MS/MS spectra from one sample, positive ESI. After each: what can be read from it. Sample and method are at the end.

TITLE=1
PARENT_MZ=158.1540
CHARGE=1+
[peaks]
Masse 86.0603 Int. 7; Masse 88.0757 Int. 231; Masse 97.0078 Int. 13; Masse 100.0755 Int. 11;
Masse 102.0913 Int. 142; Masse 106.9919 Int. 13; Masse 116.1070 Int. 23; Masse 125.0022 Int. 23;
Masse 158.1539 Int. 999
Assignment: Likely formula C9H19NO ([M+H]+, ion C9H20NO+). Retention time: 8.1 min.
Structure candidates for C9H19NO [M+H]+, most likely first: Nonanamide, CCCCCCCCC(N)=O (30%) | something else (70%)

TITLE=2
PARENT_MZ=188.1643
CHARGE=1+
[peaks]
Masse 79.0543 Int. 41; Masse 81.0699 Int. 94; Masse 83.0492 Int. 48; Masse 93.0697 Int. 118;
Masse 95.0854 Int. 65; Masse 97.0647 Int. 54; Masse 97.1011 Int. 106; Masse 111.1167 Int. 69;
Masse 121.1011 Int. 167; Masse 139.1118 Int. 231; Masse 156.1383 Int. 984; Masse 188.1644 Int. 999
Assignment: The ion is C10H22NO2+. Retention time: 4.5 min.

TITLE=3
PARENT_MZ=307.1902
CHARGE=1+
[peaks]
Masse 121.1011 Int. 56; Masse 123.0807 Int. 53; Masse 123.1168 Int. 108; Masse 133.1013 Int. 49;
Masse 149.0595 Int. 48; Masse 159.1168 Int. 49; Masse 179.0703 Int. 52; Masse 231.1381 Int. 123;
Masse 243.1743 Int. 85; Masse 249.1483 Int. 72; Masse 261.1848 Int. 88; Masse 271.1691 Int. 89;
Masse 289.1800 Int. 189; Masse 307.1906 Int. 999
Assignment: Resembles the [M+H-H2O]+ spectrum of artemisinin (CC1CCC2C(C)C(=O)OC3OC4(C)CCC1C32OO4, m/z 265.1434); the precursor differs by +C3H6. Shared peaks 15, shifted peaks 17. That gives C18H27O4+. The formula is firmer than the structure. Retention time: 9.3 min.

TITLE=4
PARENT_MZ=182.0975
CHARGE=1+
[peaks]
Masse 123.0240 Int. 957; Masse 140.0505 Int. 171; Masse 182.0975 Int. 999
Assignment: Likely formula C10H12FNO ([M+H]+, ion C10H13FNO+). Class: Benzene and substituted derivatives. Retention time: 6.3 min.
Structure candidates for C10H12FNO [M+H]+, most likely first: 2-fluoro-N-propylbenzamide, CCCNC(=O)c1ccccc1F (30%) | 4-fluoro-N-propylbenzamide, CCCNC(=O)c1ccc(F)cc1 (10%) | something else (60%)

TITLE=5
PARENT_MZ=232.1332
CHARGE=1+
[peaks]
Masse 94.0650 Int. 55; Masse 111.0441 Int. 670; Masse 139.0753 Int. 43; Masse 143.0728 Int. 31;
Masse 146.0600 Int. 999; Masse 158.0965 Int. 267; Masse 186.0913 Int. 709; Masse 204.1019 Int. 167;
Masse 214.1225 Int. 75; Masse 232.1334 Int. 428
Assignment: Likely formula C14H17NO2 ([M+H]+, ion C14H18NO2+). Retention time: 8.7 min.

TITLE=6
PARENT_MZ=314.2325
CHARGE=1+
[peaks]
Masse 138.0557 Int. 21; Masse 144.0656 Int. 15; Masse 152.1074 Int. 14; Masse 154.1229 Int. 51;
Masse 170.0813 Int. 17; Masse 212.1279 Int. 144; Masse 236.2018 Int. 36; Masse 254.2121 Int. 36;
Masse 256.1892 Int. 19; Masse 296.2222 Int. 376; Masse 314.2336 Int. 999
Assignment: Assigned ions: 296.2222 C17H30NO3+, 212.1279 C11H18NO3+. The ion is C17H32NO4+. Retention time: 5.0 min.

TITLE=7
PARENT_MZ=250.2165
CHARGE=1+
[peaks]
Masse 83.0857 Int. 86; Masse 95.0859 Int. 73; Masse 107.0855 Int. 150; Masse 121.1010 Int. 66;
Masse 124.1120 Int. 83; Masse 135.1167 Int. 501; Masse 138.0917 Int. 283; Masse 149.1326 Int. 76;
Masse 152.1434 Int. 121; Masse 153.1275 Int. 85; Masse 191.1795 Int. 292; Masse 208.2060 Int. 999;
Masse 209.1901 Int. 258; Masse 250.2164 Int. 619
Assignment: Peaks explained: 208.2060 C14H26N+, 191.1795 C14H23+, 138.0917 C8H12NO+, 135.1167 C10H15+. The ion is C16H28NO+. Retention time: 9.5 min.

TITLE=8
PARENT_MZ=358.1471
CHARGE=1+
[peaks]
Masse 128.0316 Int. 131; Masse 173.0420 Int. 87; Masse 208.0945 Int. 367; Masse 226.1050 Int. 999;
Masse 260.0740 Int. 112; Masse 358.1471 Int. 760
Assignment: Assigned ions: 260.0740 C8H15NNaO7+, 226.1050 C9H17NNaO4+, 208.0945 C9H15NNaO3+, 173.0420 C5H10NaO5+, 128.0316 C3H7NNaO3+. Likely formula C14H25NO8 ([M+Na]+, ion C14H25NNaO8+). Retention time: 3.8 min.
Structure candidates for C14H25NO8 [M+Na]+, most likely first: CCCCCC(=O)NC(COC1OCC(O)C(O)C1O)C(=O)O (in silico) (10%) | something else (90%)

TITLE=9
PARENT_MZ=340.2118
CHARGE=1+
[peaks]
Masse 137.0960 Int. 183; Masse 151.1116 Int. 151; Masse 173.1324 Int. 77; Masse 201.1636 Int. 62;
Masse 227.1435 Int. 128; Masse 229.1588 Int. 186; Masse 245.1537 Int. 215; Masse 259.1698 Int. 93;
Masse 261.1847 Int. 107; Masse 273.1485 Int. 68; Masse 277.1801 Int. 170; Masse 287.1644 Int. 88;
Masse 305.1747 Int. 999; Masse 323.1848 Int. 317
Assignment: Likely formula C18H26O5 ([M+NH4]+, ion C18H30NO5+). Retention time: 8.4 min.

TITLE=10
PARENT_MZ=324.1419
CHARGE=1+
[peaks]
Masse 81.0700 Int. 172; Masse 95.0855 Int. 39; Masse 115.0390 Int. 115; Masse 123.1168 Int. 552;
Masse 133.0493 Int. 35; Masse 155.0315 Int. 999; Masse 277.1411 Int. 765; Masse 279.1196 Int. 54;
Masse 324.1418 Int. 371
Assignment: Main product ions: 155.0315 C5H8NaO4+, 123.1168 C9H15+, 81.0700 C6H9+. Likely formula C14H23NO6 ([M+Na]+, ion C14H23NNaO6+). Class: Fatty Acyls. Retention time: 9.8 min.

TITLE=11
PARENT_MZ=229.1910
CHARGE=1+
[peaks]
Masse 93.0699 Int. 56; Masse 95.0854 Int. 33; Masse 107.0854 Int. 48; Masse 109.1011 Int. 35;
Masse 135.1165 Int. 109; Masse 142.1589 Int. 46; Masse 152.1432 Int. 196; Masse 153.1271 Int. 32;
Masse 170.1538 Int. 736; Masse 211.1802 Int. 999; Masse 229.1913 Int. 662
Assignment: Likely formula C12H24N2O2 ([M+H]+, ion C12H25N2O2+). Retention time: 6.2 min.

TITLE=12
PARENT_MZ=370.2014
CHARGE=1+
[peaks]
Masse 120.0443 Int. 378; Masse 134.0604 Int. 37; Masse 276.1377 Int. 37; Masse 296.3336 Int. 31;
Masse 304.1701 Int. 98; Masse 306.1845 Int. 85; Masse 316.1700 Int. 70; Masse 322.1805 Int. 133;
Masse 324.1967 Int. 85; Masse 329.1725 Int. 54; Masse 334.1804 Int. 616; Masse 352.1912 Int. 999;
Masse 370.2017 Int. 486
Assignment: The ion is C22H28NO4+. Retention time: 7.9 min.

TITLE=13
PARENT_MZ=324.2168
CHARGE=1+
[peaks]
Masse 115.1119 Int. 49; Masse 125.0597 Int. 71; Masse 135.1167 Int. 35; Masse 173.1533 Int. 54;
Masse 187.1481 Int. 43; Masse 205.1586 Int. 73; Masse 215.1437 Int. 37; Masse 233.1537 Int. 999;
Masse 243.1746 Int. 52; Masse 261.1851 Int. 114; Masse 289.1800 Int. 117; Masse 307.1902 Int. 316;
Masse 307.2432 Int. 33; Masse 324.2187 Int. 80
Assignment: Main product ions: 307.1902 C18H27O4+, 289.1800 C18H25O3+, 233.1537 C15H21O2+. Likely formula C18H26O4 ([M+NH4]+, ion C18H30NO4+). Retention time: 9.0 min.

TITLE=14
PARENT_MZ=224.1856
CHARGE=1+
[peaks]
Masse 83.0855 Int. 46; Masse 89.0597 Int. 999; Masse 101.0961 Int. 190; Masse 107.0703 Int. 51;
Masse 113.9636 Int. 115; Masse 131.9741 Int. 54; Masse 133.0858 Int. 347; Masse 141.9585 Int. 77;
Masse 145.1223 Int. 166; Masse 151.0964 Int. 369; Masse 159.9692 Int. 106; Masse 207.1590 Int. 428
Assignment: C10H22O4, seen as [M+NH4]+; assigned to Triethylene glycol monobutyl ether, CCCCOCCOCCOCCO. Class: Organooxygen compounds. Retention time: 5.3 min.
Structure candidates for C10H22O4 [M+NH4]+, most likely first: Triethylene glycol monobutyl ether, CCCCOCCOCCOCCO (99%) | something else (1%)

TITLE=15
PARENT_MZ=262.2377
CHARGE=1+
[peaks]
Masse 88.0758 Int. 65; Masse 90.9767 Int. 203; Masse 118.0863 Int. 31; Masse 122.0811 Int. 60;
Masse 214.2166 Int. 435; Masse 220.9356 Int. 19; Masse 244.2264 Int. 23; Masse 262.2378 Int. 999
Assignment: The ion is C14H32NO3+. Class: Organonitrogen compounds. Retention time: 7.5 min.
Structure candidates for C14H32NO3 [M]+, most likely first: CCCCCCCCCC[N+](O)(CCO)CCO (in silico) (15%) | something else (85%)

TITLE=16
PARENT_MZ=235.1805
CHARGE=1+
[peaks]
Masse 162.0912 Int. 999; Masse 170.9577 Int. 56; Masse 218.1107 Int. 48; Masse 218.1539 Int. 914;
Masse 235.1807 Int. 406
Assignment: Likely formula C14H22N2O ([M+H]+, ion C14H23N2O+). Retention time: 4.7 min.

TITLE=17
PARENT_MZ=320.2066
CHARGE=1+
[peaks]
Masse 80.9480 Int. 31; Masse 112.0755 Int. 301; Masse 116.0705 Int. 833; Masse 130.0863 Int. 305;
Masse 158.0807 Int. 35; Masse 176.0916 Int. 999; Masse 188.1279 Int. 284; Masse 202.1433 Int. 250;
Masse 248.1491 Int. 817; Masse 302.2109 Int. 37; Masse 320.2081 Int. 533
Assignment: The ion is C15H30NO6+. Retention time: 4.6 min.

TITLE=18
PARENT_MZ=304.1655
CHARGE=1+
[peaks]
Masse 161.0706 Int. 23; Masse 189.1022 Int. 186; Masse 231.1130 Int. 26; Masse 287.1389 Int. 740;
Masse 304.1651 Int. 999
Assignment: Fragment formulas: 287.1389 C16H19N2O3+, 189.1022 C11H13N2O+. The ion is C16H22N3O3+. Retention time: 3.5 min.

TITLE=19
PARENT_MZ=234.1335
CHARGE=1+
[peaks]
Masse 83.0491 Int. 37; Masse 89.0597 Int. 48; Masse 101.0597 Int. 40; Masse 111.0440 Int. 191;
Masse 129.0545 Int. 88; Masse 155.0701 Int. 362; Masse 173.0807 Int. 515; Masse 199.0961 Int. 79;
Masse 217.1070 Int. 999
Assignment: The ion is C10H20NO5+. Retention time: 4.6 min.

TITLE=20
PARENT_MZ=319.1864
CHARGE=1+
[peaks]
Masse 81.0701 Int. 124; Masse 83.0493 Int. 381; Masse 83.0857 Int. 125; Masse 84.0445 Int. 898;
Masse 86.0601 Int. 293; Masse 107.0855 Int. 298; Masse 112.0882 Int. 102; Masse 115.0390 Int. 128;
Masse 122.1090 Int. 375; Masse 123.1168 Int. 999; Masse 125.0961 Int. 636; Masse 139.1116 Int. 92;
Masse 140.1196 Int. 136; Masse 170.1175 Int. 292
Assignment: C14H27N2O6+ fits the precursor and fragments; [M+H]+ of C14H26N2O6. Structure not assigned. Retention time: 9.7 min.

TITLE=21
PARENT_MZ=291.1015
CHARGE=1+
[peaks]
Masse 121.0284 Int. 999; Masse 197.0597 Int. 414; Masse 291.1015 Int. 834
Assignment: The ion is C19H15O3+. Class: Benzene and substituted derivatives. Retention time: 9.9 min.

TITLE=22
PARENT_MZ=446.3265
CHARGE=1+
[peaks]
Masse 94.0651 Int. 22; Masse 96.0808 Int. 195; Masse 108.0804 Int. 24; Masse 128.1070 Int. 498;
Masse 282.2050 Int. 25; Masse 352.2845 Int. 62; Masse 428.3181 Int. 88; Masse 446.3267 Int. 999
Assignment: The ion is C27H44NO4+. Retention time: 7.9 min.

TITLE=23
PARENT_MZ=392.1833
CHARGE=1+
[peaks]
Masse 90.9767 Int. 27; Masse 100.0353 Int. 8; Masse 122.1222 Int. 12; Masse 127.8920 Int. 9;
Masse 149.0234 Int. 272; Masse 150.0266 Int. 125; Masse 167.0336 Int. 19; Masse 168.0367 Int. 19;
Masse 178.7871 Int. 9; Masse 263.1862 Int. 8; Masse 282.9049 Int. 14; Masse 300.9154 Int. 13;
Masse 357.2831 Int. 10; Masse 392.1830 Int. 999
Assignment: The ion is C22H27NNaO4+. This ion alone may not settle the call. Retention time: 7.9 min.

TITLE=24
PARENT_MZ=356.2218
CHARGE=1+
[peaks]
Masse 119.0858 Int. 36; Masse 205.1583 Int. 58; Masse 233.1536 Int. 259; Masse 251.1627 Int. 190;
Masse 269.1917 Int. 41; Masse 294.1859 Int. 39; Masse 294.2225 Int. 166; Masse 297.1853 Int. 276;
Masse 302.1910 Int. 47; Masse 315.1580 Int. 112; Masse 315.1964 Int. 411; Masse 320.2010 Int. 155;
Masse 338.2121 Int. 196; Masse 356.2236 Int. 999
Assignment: The ion is C22H30NO3+. Retention time: 9.2 min.

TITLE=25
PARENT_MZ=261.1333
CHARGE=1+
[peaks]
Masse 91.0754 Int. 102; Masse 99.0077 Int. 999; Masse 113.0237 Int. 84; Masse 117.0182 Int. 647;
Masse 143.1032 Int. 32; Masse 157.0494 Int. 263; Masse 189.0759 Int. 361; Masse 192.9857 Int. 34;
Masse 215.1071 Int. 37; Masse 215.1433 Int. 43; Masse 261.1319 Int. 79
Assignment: Likely formula C12H20O6 ([M+H]+, ion C12H21O6+). Retention time: 6.8 min.

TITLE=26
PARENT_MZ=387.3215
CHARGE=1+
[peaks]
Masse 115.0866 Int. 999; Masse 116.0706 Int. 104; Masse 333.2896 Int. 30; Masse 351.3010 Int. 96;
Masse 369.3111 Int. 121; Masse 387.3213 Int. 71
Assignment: Assigned ions: 369.3111 C21H41N2O3+, 116.0706 C5H10NO2+, 115.0866 C5H11N2O+. Likely formula C21H42N2O4 ([M+H]+, ion C21H43N2O4+). Retention time: 9.5 min.
Structure candidates for C21H42N2O4 [M+H]+, most likely first: 3-hydroxyhexadecanoyl ornithine, CCCCCCCCCCCCCC(O)CC(=O)NC(CCCN)C(=O)O (30%) | something else (70%)

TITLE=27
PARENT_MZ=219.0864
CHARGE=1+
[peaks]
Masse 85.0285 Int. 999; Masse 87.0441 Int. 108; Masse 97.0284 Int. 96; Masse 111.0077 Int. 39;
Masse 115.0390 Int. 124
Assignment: Peaks explained: 115.0390 C5H7O3+, 97.0284 C5H5O2+, 87.0441 C4H7O2+, 85.0285 C4H5O2+. The ion is C9H15O6+. Retention time: 5.0 min.

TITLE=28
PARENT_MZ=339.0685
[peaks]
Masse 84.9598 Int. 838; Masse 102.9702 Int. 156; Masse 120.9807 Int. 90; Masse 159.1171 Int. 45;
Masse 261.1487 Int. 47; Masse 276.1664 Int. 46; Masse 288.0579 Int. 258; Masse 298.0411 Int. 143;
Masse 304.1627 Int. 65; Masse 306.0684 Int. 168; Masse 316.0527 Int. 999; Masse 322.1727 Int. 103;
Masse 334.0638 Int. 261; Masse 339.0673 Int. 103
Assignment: No annotation. Retention time: 8.5 min.

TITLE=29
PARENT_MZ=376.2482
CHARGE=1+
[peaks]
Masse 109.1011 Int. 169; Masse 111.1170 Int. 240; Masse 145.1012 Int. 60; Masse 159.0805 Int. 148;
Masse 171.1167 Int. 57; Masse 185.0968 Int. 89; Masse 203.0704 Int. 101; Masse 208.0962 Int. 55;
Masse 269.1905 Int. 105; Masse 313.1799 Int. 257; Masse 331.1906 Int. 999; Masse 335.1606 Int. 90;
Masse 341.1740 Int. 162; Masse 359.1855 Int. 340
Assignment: The ion is C22H34NO4+. Retention time: 9.0 min.

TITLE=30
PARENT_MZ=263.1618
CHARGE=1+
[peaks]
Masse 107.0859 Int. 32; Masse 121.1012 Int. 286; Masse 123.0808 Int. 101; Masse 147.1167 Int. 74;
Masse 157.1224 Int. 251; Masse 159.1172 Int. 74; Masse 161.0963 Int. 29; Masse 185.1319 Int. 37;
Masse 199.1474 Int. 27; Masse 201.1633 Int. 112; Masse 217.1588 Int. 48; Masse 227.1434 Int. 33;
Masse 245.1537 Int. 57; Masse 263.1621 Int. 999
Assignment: The ion is C14H24NaO3+. This ion alone may not settle the call. Retention time: 8.1 min.

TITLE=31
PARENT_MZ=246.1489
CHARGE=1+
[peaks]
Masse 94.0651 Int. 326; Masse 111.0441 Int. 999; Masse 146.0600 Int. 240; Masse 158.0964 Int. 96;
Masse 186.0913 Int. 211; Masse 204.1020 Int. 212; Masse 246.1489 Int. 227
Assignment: Likely formula C15H19NO2 ([M+H]+, ion C15H20NO2+). Retention time: 9.7 min.

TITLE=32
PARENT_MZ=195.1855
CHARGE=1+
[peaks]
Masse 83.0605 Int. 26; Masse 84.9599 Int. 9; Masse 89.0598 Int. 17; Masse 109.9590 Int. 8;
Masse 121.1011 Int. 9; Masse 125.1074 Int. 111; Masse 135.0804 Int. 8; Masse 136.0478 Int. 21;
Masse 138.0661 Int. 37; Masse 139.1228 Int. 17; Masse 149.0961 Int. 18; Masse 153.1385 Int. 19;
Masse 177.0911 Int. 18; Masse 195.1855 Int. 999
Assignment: Peaks explained: 125.1074 C7H13N2+, 83.0605 C4H7N2+. The ion is C12H23N2+. Class: Azoles. Retention time: 5.2 min.

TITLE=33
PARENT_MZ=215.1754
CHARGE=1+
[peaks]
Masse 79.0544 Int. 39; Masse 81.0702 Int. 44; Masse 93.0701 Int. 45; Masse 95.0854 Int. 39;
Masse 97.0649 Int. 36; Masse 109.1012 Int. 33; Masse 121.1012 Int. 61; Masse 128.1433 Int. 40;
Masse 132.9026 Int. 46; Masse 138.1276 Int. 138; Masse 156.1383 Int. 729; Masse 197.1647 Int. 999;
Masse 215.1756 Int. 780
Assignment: Main product ions: 197.1647 C11H21N2O+, 156.1383 C9H18NO+, 138.1276 C9H16N+. Likely formula C11H22N2O2 ([M+H]+, ion C11H23N2O2+). Retention time: 5.4 min.

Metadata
Source given for the study: environmental samples
MS platform: Q Exactive
Method: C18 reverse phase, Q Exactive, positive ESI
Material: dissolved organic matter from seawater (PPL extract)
Extract: solid phase extraction (PPL), methanol
Study: Lab ETNP 2017 and 2018
